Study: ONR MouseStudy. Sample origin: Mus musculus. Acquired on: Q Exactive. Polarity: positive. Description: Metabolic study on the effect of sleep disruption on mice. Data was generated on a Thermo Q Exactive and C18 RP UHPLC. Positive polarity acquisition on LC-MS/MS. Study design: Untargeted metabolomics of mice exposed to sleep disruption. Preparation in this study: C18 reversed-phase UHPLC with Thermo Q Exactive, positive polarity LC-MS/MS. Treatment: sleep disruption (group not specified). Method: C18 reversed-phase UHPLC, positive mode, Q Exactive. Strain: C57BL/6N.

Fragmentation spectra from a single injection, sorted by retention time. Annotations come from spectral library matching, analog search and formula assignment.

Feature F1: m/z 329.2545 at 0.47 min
{100.0756, 100} <C5H10NO+>
{329.2541, 76} <C16H33N4O3+ (precursor)>
{70.0654, 18} <C4H8N+>
{171.1492, 18} <C9H19N2O+>
{116.0706, 14} <C5H10NO2+>
{84.0809, 13} <C5H10N+>
{156.0767, 11} <C6H10N3O2+>
{213.1596, 10} <C11H21N2O2+>
{72.0811, 7} <C4H10N+>
{114.0913, 7} <C6H12NO+>
Interpretation: Ion C16H33N4O3+, likely [M+H]+ of C16H32N4O3; structure open.

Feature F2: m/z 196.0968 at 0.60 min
{196.0968, 100} <C10H14NO3+ (precursor)>
{96.0444, 30} <C5H6NO+>
{126.0219, 4}
{124.0757, 4} <C7H10NO+ (C3H4O2 lost)>
{178.0859, 4} <C10H12NO2+ (H2O lost)>
{84.0809, 4} <C5H10N+>
{136.0756, 4} <C8H10NO+ (C2H4O2 lost)>
{89.0598, 3} <C4H9O2+>
{137.0596, 3} <C8H9O2+ (C2H5NO lost)>
{134.0964, 2} <C9H12N+ (CH2O3 lost)>
Interpretation: Ion formula C10H14NO3+; adduct and structure open.

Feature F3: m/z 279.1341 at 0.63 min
{116.0706, 100} <C5H10NO2+>
{279.1335, 97} <C14H19N2O4+ (precursor)>
{136.0757, 94} <C8H10NO+>
{84.0809, 68} <C5H10N+>
{70.0654, 35} <C4H8N+>
{132.0655, 21} <C5H10NO3+>
{120.0808, 19} <C8H10N+>
{150.1277, 16}
{130.0862, 13}
{72.0810, 11} <C4H10N+>
Interpretation: [M+H]+ of C14H18N2O4. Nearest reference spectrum tyrosyl-proline, NC(Cc1ccc(O)cc1)C(=O)N1CCCC1C(=O)O; the fit is partial, so an isomer is as likely.

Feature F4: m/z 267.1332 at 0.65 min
{267.1335, 100} <C13H19N2O4+ (precursor)>
{206.1176, 52} <C12H16NO2+ (CH3NO2 lost)>
{181.0971, 26} <C9H13N2O2+ (C4H6O2 lost)>
{87.0441, 19} <C4H7O2+>
{84.0809, 12} <C5H10N+>
{107.0491, 11} <C7H7O+>
{70.0655, 9} <C4H8N+>
{224.1279, 7} <C12H18NO3+ (HNCO lost)>
{250.1059, 6}
{86.0965, 6} <C5H12N+>
Interpretation: Ion C13H19N2O4+, likely [M+H]+ of C13H18N2O4; structure open.
Possible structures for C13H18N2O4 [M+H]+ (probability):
2-(4-aminobutanoylamino)-3-(4-hydroxyphenyl)propanoic acid, NCCCC(=O)NC(Cc1ccc(O)cc1)C(=O)O (41%)
CC(CC(N)=O)NC(Cc1ccc(O)cc1)C(=O)O (12%)
not listed (47%)

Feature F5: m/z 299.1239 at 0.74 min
{222.0762, 100} <C11H12NO4+ (C2H7NO2 lost)>
{264.0863, 89} <C13H14NO5+ (H2O + NH3 lost)>
{194.0811, 56} <C10H12NO3+>
{221.0921, 42} <C11H13N2O3+ (C2H6O3 lost)>
{246.0759, 42} <C13H12NO4+ (2 H2O + NH3 lost)>
{239.1025, 37} <C11H15N2O4+ (C2H4O2 lost)>
{192.0290, 36}
{178.0862, 34} <C10H12NO2+>
{262.0707, 30}
{236.0916, 23} <C12H14NO4+ (CH5NO2 lost)>
Interpretation: Ion formula C13H19N2O6+; adduct and structure open.

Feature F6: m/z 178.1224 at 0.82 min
{178.1225, 100} <C11H16NO+ (precursor)>
{119.0491, 48} <C8H7O+ (C3H9N lost)>
{58.0656, 21} <C3H8N+>
{91.0542, 12} <C7H7+ (C4H9NO lost)>
{123.0916, 8}
{128.9506, 4}
{120.0524, 4}
{84.0809, 3} <C5H10N+ (C6H6O lost)>
{148.0336, 3}
{146.9612, 3}
Interpretation: Ion formula C11H16NO+; adduct and structure open.
Possible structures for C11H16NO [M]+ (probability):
(3-formylphenyl)methyl-trimethylazanium, C[N+](C)(C)Cc1cccc(C=O)c1 (34%)
(2-formylphenyl)methyl-trimethylazanium, C[N+](C)(C)Cc1ccccc1C=O (27%)
trimethyl(phenacyl)azanium, C[N+](C)(C)CC(=O)c1ccccc1 (16%)
(4-formylphenyl)methyl-trimethylazanium, C[N+](C)(C)Cc1ccc(C=O)cc1 (4%)
not listed (19%)

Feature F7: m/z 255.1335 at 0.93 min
{192.0654, 100} <C10H10NO3+ (C2H9NO lost)>
{84.0808, 84} <C5H10N+>
{255.1342, 83} <C12H19N2O4+ (precursor)>
{112.0506, 63}
{70.0654, 56} <C4H8N+>
{209.1283, 50} <C11H17N2O2+ (CH2O2 lost)>
{113.0709, 35} <C5H9N2O+>
{238.1071, 30} <C12H16NO4+ (NH3 lost)>
{141.0660, 27} <C6H9N2O2+>
{87.0442, 26} <C4H7O2+>
Interpretation: Ion formula C12H19N2O4+; adduct and structure open.

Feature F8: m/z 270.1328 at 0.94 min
{270.1332, 100} <C13H20NO5+ (precursor)>
{140.0705, 25} <C7H10NO2+>
{224.1281, 25} <C12H18NO3+ (CH2O2 lost)>
{85.0649, 10} <C5H9O+>
{70.0654, 8} <C4H8N+>
{225.1321, 4}
{84.0809, 4} <C5H10N+>
{211.1441, 3}
{165.0547, 3} <C9H9O3+>
{67.0546, 3} <C5H7+>
Interpretation: Ion C13H20NO5+, likely [M+H]+ of C13H19NO5; structure open.

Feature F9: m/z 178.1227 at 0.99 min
{178.1226, 100} <C11H16NO+ (precursor)>
{119.0491, 49} <C8H7O+ (C3H9N lost)>
{58.0656, 20} <C3H8N+>
{91.0542, 12} <C7H7+ (C4H9NO lost)>
{120.0524, 4}
{128.9508, 4}
{146.9613, 3}
{123.0915, 2}
{59.0734, 2}
{84.0810, 2}
Interpretation: Ion formula C11H16NO+; adduct and structure open.
Possible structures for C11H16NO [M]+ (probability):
(3-formylphenyl)methyl-trimethylazanium, C[N+](C)(C)Cc1cccc(C=O)c1 (18%)
(2-formylphenyl)methyl-trimethylazanium, C[N+](C)(C)Cc1ccccc1C=O (18%)
trimethyl(phenacyl)azanium, C[N+](C)(C)CC(=O)c1ccccc1 (16%)
(4-formylphenyl)methyl-trimethylazanium, C[N+](C)(C)Cc1ccc(C=O)cc1 (4%)
not listed (44%)

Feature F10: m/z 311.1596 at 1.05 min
{311.1593, 100} <C15H23N2O5+ (precursor)>
{140.0705, 23} <C7H10NO2+>
{84.0809, 22} <C5H10N+>
{130.0862, 12} <C6H12NO2+>
{86.0965, 7} <C5H12N+>
{70.0654, 6} <C4H8N+>
{126.0912, 6} <C7H12NO+>
{269.1495, 5} <C13H21N2O4+ (C2H2O lost)>
{60.0448, 3} <C2H6NO+>
{154.0864, 3} <C8H12NO2+>
Interpretation: Ion C15H23N2O5+, likely [M+H]+ of C15H22N2O5; structure open.
Possible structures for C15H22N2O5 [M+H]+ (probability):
COc1cn(CCCCC(NC(C)=O)C(=O)O)c(C)cc1=O (in silico) (7%)
CCc1c(O)c(=O)ccn1CCCCC(NC(C)=O)C(=O)O (in silico) (3%)
not listed (90%)

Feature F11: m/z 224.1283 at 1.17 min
{136.0757, 100} <C8H10NO+ (C4H8O2 lost)>
{224.1279, 94} <C12H18NO3+ (precursor)>
{108.0444, 67} <C6H6NO+>
{165.0546, 63} <C9H9O3+ (C3H9N lost)>
{93.0699, 29} <C7H9+>
{178.0860, 29} <C10H12NO2+ (C2H6O lost)>
{178.0499, 28}
{182.0811, 23} <C9H12NO3+ (C3H6 lost)>
{121.0648, 21} <C8H9O+>
{184.0055, 20}
Interpretation: Ion formula C12H18NO3+; adduct and structure open.

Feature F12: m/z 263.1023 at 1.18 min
{263.1010, 100} <C13H15N2O4+ (precursor)>
{202.0862, 56} <C12H12NO2+ (CH3NO2 lost)>
{84.0809, 52} <C5H10N+>
{246.0975, 46}
{216.1597, 41}
{246.0749, 41} <C13H12NO4+ (NH3 lost)>
{245.0916, 36} <C13H13N2O3+ (H2O lost)>
{231.0755, 33} <C12H11N2O3+ (CH4O lost)>
{70.0655, 30} <C4H8N+>
{86.0965, 30}
Interpretation: Ion C13H15N2O4+, likely [M+H]+ of C13H14N2O4; structure open.

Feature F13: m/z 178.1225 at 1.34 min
{178.1226, 100} <C11H16NO+ (precursor)>
{119.0491, 48} <C8H7O+ (C3H9N lost)>
{58.0656, 18} <C3H8N+>
{91.0542, 12} <C7H7+ (C4H9NO lost)>
{120.0525, 4}
{128.9507, 3}
{109.0760, 3}
{146.9612, 2}
{123.0917, 2}
{59.0733, 2}
Interpretation: Ion formula C11H16NO+; adduct and structure open.
Possible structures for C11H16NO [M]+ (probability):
(3-formylphenyl)methyl-trimethylazanium, C[N+](C)(C)Cc1cccc(C=O)c1 (18%)
(2-formylphenyl)methyl-trimethylazanium, C[N+](C)(C)Cc1ccccc1C=O (18%)
trimethyl(phenacyl)azanium, C[N+](C)(C)CC(=O)c1ccccc1 (16%)
(4-formylphenyl)methyl-trimethylazanium, C[N+](C)(C)Cc1ccc(C=O)cc1 (4%)
not listed (44%)

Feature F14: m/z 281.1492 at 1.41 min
{281.1493, 100} <C14H21N2O4+ (precursor)>
{147.0917, 21} <C9H11N2+>
{195.1127, 12} <C10H15N2O2+ (C4H6O2 lost)>
{84.0809, 6} <C5H10N+>
{70.0654, 6} <C4H8N+>
{87.0441, 6} <C4H7O2+>
{86.0965, 5} <C5H12N+>
{116.0707, 3} <C5H10NO2+>
{72.0810, 2} <C4H10N+>
{136.0759, 2} <C8H10NO+>
Interpretation: Ion formula probably C14H21N2O4+.

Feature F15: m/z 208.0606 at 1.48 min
{162.0550, 100} <C9H8NO2+ (CH2O2 lost)>
{208.0605, 17} <C10H10NO4+ (precursor)>
{163.0584, 11}
{134.0600, 1}
Interpretation: Ion C10H10NO4+, likely [M+H]+ of C10H9NO4; structure open.

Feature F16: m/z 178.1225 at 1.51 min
{178.1228, 100} <C11H16NO+ (precursor)>
{119.0493, 47} <C8H7O+ (C3H9N lost)>
{58.0657, 21} <C3H8N+>
{91.0543, 11} <C7H7+ (C4H9NO lost)>
{120.0525, 4}
{128.9507, 2}
{59.0735, 2}
{146.9615, 2}
{119.0855, 1}
{133.0644, 1}
Interpretation: Ion formula C11H16NO+; adduct and structure open.
Possible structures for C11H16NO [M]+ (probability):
(3-formylphenyl)methyl-trimethylazanium, C[N+](C)(C)Cc1cccc(C=O)c1 (34%)
(2-formylphenyl)methyl-trimethylazanium, C[N+](C)(C)Cc1ccccc1C=O (27%)
trimethyl(phenacyl)azanium, C[N+](C)(C)CC(=O)c1ccccc1 (16%)
(4-formylphenyl)methyl-trimethylazanium, C[N+](C)(C)Cc1ccc(C=O)cc1 (4%)
not listed (19%)

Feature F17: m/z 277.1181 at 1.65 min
{186.0915, 100} <C12H12NO+ (C2H5NO3 lost)>
{277.1187, 43} <C14H17N2O4+ (precursor)>
{230.0813, 38} <C13H12NO3+ (CH5NO lost)>
{144.0809, 29} <C10H10N+>
{156.0810, 25} <C11H10N+>
{84.0810, 24} <C5H10N+>
{247.1077, 22} <C13H15N2O3+ (CH2O lost)>
{188.0707, 21} <C11H10NO2+ (C3H7NO2 lost)>
{229.0975, 21} <C13H13N2O2+ (CH4O2 lost)>
{174.1489, 18}
Interpretation: Ion C14H17N2O4+, likely [M+H]+ of C14H16N2O4; structure open.

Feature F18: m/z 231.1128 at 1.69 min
{158.0966, 100} <C11H12N+ (C2H3NO2 lost)>
{188.0707, 30} <C11H10NO2+ (C2H5N lost)>
{214.0864, 30} <C13H12NO2+ (NH3 lost)>
{168.0809, 17} <C12H10N+ (CH5NO2 lost)>
{130.0652, 16} <C9H8N+ indolylmethyl (quinolinium)>
{231.1129, 16} <C13H15N2O2+ (precursor)>
{159.1004, 13}
{146.0602, 11} <C9H8NO+ (C4H7NO lost)>
{144.0809, 7} <C10H10N+ (C3H5NO2 lost)>
{154.0653, 7} <C11H8N+ (C2H7NO2 lost)>
Interpretation: C13H14N2O2, seen as [M+H]+. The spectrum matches Tetrahydroharman-3-carboxylic acid, CC1NC(C(=O)O)Cc2c1[nH]c1ccccc21 (MSI level 2).

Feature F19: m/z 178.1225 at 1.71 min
{178.1228, 100} <C11H16NO+ (precursor)>
{119.0493, 47} <C8H7O+ (C3H9N lost)>
{58.0656, 20} <C3H8N+>
{91.0543, 11} <C7H7+ (C4H9NO lost)>
{120.0525, 4}
{119.0856, 3} <C9H11+ (C2H5NO lost)>
{161.1326, 2}
{128.9509, 2}
{121.1013, 2}
{105.0700, 2} <C8H9+ (C3H7NO lost)>
Interpretation: Ion formula C11H16NO+; adduct and structure open.
Possible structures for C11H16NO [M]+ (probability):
(3-formylphenyl)methyl-trimethylazanium, C[N+](C)(C)Cc1cccc(C=O)c1 (34%)
(2-formylphenyl)methyl-trimethylazanium, C[N+](C)(C)Cc1ccccc1C=O (27%)
trimethyl(phenacyl)azanium, C[N+](C)(C)CC(=O)c1ccccc1 (16%)
(4-formylphenyl)methyl-trimethylazanium, C[N+](C)(C)Cc1ccc(C=O)cc1 (4%)
not listed (19%)

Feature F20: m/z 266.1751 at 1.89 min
{266.1748, 100} <C15H24NO3+ (precursor)>
{204.1383, 14} <C13H18NO+ (C2H6O2 lost)>
{84.0809, 5} <C5H10N+>
{120.0806, 4} <C8H10N+>
{136.0757, 3} <C8H10NO+>
{86.0966, 3} <C5H12N+>
{224.1283, 3} <C12H18NO3+ (C3H6 lost)>
{70.0655, 3} <C4H8N+>
{221.1650, 3}
{222.1487, 2} <C13H20NO2+ (C2H4O lost)>
Interpretation: Ion formula C15H24NO3+; adduct and structure open.

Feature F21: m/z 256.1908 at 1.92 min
{256.1905, 100} <C14H26NO3+ (precursor)>
{116.0706, 17} <C5H10NO2+>
{84.0809, 13} <C5H10N+>
{238.1799, 12} <C14H24NO2+ (H2O lost)>
{70.0654, 10} <C4H8N+>
{107.0491, 7} <C7H7O+>
{86.0965, 7} <C5H12N+>
{121.0647, 7} <C8H9O+>
{220.1693, 6} <C14H22NO+ (2 H2O lost)>
{214.0473, 6}
Interpretation: Ion formula C14H26NO3+; adduct and structure open.

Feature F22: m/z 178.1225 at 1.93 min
{178.1227, 100} <C11H16NO+ (precursor)>
{119.0492, 52} <C8H7O+ (C3H9N lost)>
{58.0656, 22} <C3H8N+>
{91.0543, 14} <C7H7+ (C4H9NO lost)>
{131.0310, 6}
{120.0526, 5}
{154.0338, 5}
{119.0855, 4} <C9H11+ (C2H5NO lost)>
{133.1011, 3}
{145.0284, 3}
Interpretation: Ion formula C11H16NO+; adduct and structure open.
Possible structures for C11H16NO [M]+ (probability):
(2-formylphenyl)methyl-trimethylazanium, C[N+](C)(C)Cc1ccccc1C=O (16%)
trimethyl(phenacyl)azanium, C[N+](C)(C)CC(=O)c1ccccc1 (9%)
(3-formylphenyl)methyl-trimethylazanium, C[N+](C)(C)Cc1cccc(C=O)c1 (6%)
not listed (69%)

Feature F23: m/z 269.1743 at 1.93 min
{269.1744, 100} <C15H25O4+ (precursor)>
{233.1536, 56} <C15H21O2+ (2 H2O lost)>
{251.1640, 37} <C15H23O3+ (H2O lost)>
{179.1067, 34}
{135.0804, 31} <C9H11O+>
{191.1430, 30} <C13H19O+ (C2H6O3 lost)>
{151.1118, 26} <C10H15O+>
{133.1011, 25}
{193.1223, 25} <C12H17O2+ (C3H8O2 lost)>
{173.1325, 25} <C13H17+ (C2H8O4 lost)>
Interpretation: Level 3: related to the [M+H-H2O]+ ion of Dihydroartemisinin, CC1CCC2C(C)C(O)OC3OC4(C)CCC1C32OO4, with +H2 (+2.0157 Da). (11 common, 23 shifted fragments) That gives C15H25O4+. The scaffold is a hypothesis.

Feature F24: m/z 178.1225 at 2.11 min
{178.1227, 100} <C11H16NO+ (precursor)>
{119.0492, 46} <C8H7O+ (C3H9N lost)>
{58.0656, 21} <C3H8N+>
{91.0543, 12} <C7H7+ (C4H9NO lost)>
{133.1012, 6}
{164.0777, 5}
{119.0855, 4} <C9H11+ (C2H5NO lost)>
{93.0700, 4} <C7H9+ (C4H7NO lost)>
{120.0524, 4}
{81.0701, 4} <C6H9+ (C5H7NO lost)>
Interpretation: Ion formula C11H16NO+; adduct and structure open.
Possible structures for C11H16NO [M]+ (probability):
(2-formylphenyl)methyl-trimethylazanium, C[N+](C)(C)Cc1ccccc1C=O (16%)
trimethyl(phenacyl)azanium, C[N+](C)(C)CC(=O)c1ccccc1 (9%)
(3-formylphenyl)methyl-trimethylazanium, C[N+](C)(C)Cc1cccc(C=O)c1 (6%)
not listed (69%)

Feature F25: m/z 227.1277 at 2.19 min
{121.1011, 100}
{163.1117, 23} <C11H15O+ (CH2O2 + H2O lost)>
{191.1065, 20} <C12H15O2+ (2 H2O lost)>
{181.1222, 14} <C11H17O2+ (CH2O2 lost)>
{122.1044, 11}
{227.1278, 9} <C12H19O4+ (precursor)>
{209.1171, 5} <C12H17O3+ (H2O lost)>
{119.0855, 5} <C9H11+>
{149.0961, 5} <C10H13O+ (C2H6O3 lost)>
{135.1167, 4} <C10H15+ (C2H4O4 lost)>
Interpretation: Ion formula C12H19O4+; adduct and structure open.

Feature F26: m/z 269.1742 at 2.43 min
{135.0804, 100} <C9H11O+>
{179.1067, 98} <C11H15O2+ (C4H10O2 lost)>
{233.1537, 86} <C15H21O2+ (2 H2O lost)>
{215.1432, 55} <C15H19O+ (3 H2O lost)>
{191.1431, 49} <C13H19O+ (C2H6O3 lost)>
{95.0855, 40} <C7H11+>
{107.0856, 40} <C8H11+>
{251.1634, 39} <C15H23O3+ (H2O lost)>
{81.0701, 38} <C6H9+>
{173.1325, 37} <C13H17+ (C2H8O4 lost)>
Interpretation: Ion formula C15H25O4+; adduct and structure open.

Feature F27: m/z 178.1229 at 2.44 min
{178.1226, 100} <C11H16NO+ (precursor)>
{119.0492, 49} <C8H7O+ (C3H9N lost)>
{58.0656, 22} <C3H8N+>
{91.0542, 13} <C7H7+ (C4H9NO lost)>
{120.0525, 4}
{133.1011, 4}
{145.0284, 4}
{119.0854, 3} <C9H11+ (C2H5NO lost)>
{121.1011, 2}
{107.0858, 2} <C8H11+ (C3H5NO lost)>
Interpretation: Ion formula C11H16NO+; adduct and structure open.
Possible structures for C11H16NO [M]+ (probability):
(2-formylphenyl)methyl-trimethylazanium, C[N+](C)(C)Cc1ccccc1C=O (16%)
trimethyl(phenacyl)azanium, C[N+](C)(C)CC(=O)c1ccccc1 (9%)
(3-formylphenyl)methyl-trimethylazanium, C[N+](C)(C)Cc1cccc(C=O)c1 (6%)
not listed (69%)

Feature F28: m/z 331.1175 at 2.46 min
{149.0598, 100} <C9H9O2+>
{123.0441, 16} <C7H7O2+>
{165.0547, 11} <C9H9O3+>
{313.1064, 11} <C18H17O5+ (H2O lost)>
{150.0631, 10}
{295.0959, 9} <C18H15O4+ (2 H2O lost)>
{161.0598, 7} <C10H9O2+>
{121.0648, 3}
{314.1087, 2}
{331.1174, 2} <C18H19O6+ (precursor)>
Interpretation: Ion C18H19O6+, likely [M+H]+ of C18H18O6; structure open.
Possible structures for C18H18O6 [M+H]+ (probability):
3,4-bis[(3,4-dihydroxyphenyl)methyl]oxolan-2-one, O=C1OCC(Cc2ccc(O)c(O)c2)C1Cc1ccc(O)c(O)c1 (13%)
O=C1OCC(Cc2cc(O)cc(O)c2)C1Cc1cc(O)cc(O)c1 (in silico) (6%)
not listed (81%)

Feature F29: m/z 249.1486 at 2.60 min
{249.1485, 100} <C15H21O3+ (precursor)>
{177.0911, 30} <C11H13O2+ (C4H8O lost)>
{231.1379, 11} <C15H19O2+ (H2O lost)>
{131.0856, 6} <C10H11+>
{213.1487, 5}
{109.1012, 4} <C8H13+>
{67.0546, 4} <C5H7+>
{153.1276, 4} <C10H17O+ (C5H4O2 lost)>
{185.1325, 3} <C14H17+ (CH2O2 + H2O lost)>
{178.0943, 3}
Interpretation: Ion formula C15H21O3+; adduct and structure open.

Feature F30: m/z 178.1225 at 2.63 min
{178.1227, 100} <C11H16NO+ (precursor)>
{119.0492, 47} <C8H7O+ (C3H9N lost)>
{58.0656, 20} <C3H8N+>
{91.0543, 15} <C7H7+ (C4H9NO lost)>
{133.1011, 11}
{161.0961, 9} <C11H13O+ (NH3 lost)>
{120.0525, 5}
{145.0285, 4}
{119.0854, 4} <C9H11+ (C2H5NO lost)>
{105.0699, 4} <C8H9+ (C3H7NO lost)>
Interpretation: Ion formula C11H16NO+; adduct and structure open.
Possible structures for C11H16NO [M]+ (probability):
(2-formylphenyl)methyl-trimethylazanium, C[N+](C)(C)Cc1ccccc1C=O (16%)
trimethyl(phenacyl)azanium, C[N+](C)(C)CC(=O)c1ccccc1 (9%)
(3-formylphenyl)methyl-trimethylazanium, C[N+](C)(C)Cc1cccc(C=O)c1 (6%)
not listed (69%)

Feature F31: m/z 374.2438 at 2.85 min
{219.1745, 100} <C15H23O+>
{156.0768, 91} <C6H10N3O2+>
{110.0713, 24} <C5H8N3+>
{220.1778, 17}
{157.0808, 5}
{203.1430, 3}
{374.2451, 1} <C21H32N3O3+ (precursor)>
{95.0604, 1}
{111.0744, 1}
Interpretation: Ion C21H32N3O3+, likely [M+H]+ of C21H31N3O3; structure open.
Possible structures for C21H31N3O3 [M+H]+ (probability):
CC(C)(C)c1cc(CNC(Cc2cnc[nH]2)C(=O)O)cc(C(C)(C)C)c1O (in silico) (20%)
not listed (80%)

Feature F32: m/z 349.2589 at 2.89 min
{277.2158, 100} <C18H29O2+ (H8O4 lost)>
{135.1168, 56} <C10H15+>
{121.1012, 53}
{81.0701, 46} <C6H9+>
{295.0958, 40}
{295.2263, 39} <C18H31O3+ (3 H2O lost)>
{93.0699, 34} <C7H9+>
{95.0855, 34} <C7H11+>
{107.0856, 33} <C8H11+>
{67.0546, 28} <C5H7+>
Interpretation: Ion C18H37O6+, likely [M+H]+ of C18H36O6; structure open. Likely class: Fatty Acyls.
Possible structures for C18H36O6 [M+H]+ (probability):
9,10,12,13-Tetrahydroxyoctadecanoic acid, CCCCCC(O)C(O)CC(O)C(O)CCCCCCCC(=O)O (19%)
O=C(O)CCCCCCCC(O)CCC(O)C(O)CCCCCO (in silico) (5%)
not listed (76%)

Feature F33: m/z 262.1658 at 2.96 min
{227.1280, 100} <C12H19O4+ (H2O + NH3 lost)>
{191.1068, 65} <C12H15O2+ (H9NO3 lost)>
{181.1224, 44} <C11H17O2+ (CH7NO3 lost)>
{163.1119, 30} <C11H15O+ (CH9NO4 lost)>
{111.0441, 30} <C6H7O2+>
{209.1174, 21} <C12H17O3+ (2 H2O + NH3 lost)>
{228.1314, 14}
{109.1013, 13} <C8H13+>
{153.1275, 10} <C10H17O+>
{121.1013, 10}
Interpretation: Ion formula C12H24NO5+; adduct and structure open.

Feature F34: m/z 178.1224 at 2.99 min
{178.1226, 100} <C11H16NO+ (precursor)>
{119.0492, 48} <C8H7O+ (C3H9N lost)>
{58.0656, 21} <C3H8N+>
{91.0543, 12} <C7H7+ (C4H9NO lost)>
{120.0525, 4}
{145.0284, 3}
{119.0855, 3} <C9H11+ (C2H5NO lost)>
{133.1013, 2}
{59.0734, 2}
{81.0698, 2}
Interpretation: Ion formula C11H16NO+; adduct and structure open.
Possible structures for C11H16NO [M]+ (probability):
(3-formylphenyl)methyl-trimethylazanium, C[N+](C)(C)Cc1cccc(C=O)c1 (34%)
(2-formylphenyl)methyl-trimethylazanium, C[N+](C)(C)Cc1ccccc1C=O (27%)
trimethyl(phenacyl)azanium, C[N+](C)(C)CC(=O)c1ccccc1 (16%)
(4-formylphenyl)methyl-trimethylazanium, C[N+](C)(C)Cc1ccc(C=O)cc1 (4%)
not listed (19%)

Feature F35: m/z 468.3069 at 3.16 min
{156.0769, 100} <C6H10N3O2+>
{468.3070, 98} <C24H42N3O6+ (precursor)>
{110.0713, 74} <C5H8N3+>
{81.0701, 9} <C6H9+>
{422.3005, 9} <C23H40N3O4+ (CH2O2 lost)>
{84.0809, 7} <C5H10N+>
{109.1012, 7} <C8H13+>
{180.1018, 7} <C10H14NO2+>
{157.0807, 7}
{93.0700, 6} <C7H9+>
Interpretation: Ion C24H42N3O6+, likely [M+H]+ of C24H41N3O6; structure open.

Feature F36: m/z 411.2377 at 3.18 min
{411.2358, 100} <C22H35O7+ (precursor)>
{189.1121, 63} <C9H17O4+>
{277.2159, 58} <C18H29O2+>
{125.0961, 36} <C8H13O+>
{279.2314, 33} <C18H31O2+>
{177.0547, 33} <C10H9O3+>
{81.0701, 27} <C6H9+>
{97.1012, 26} <C7H13+>
{95.0855, 24} <C7H11+>
{67.0546, 18} <C5H7+>
Interpretation: Level 4: C22H35O7+.

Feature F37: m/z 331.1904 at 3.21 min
{267.1740, 100} <C19H23O+ (CH2O2 + H2O lost)>
{211.1117, 54} <C15H15O+>
{285.1842, 43} <C19H25O2+ (CH2O2 lost)>
{268.1772, 24}
{219.1379, 23} <C14H19O2+>
{255.1585, 22} <C14H23O4+ (C6H4 lost)>
{95.0855, 17} <C7H11+>
{173.1323, 17} <C13H17+>
{237.1483, 16} <C14H21O3+ (C6H6O lost)>
{209.1323, 16} <C16H17+>
Interpretation: Ion formula C20H27O4+; adduct and structure open.

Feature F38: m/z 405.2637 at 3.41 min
{369.2428, 100} <C24H33O3+ (2 H2O lost)>
{351.2324, 81} <C24H31O2+ (3 H2O lost)>
{387.2536, 63} <C24H35O4+ (H2O lost)>
{333.2216, 44} <C24H29O+ (H8O4 lost)>
{405.2689, 39}
{95.0856, 36} <C7H11+>
{370.2458, 29}
{81.0700, 28} <C6H9+>
{107.0856, 26} <C8H11+>
{352.2355, 25}
Interpretation: Ion formula C24H37O5+; adduct and structure open.
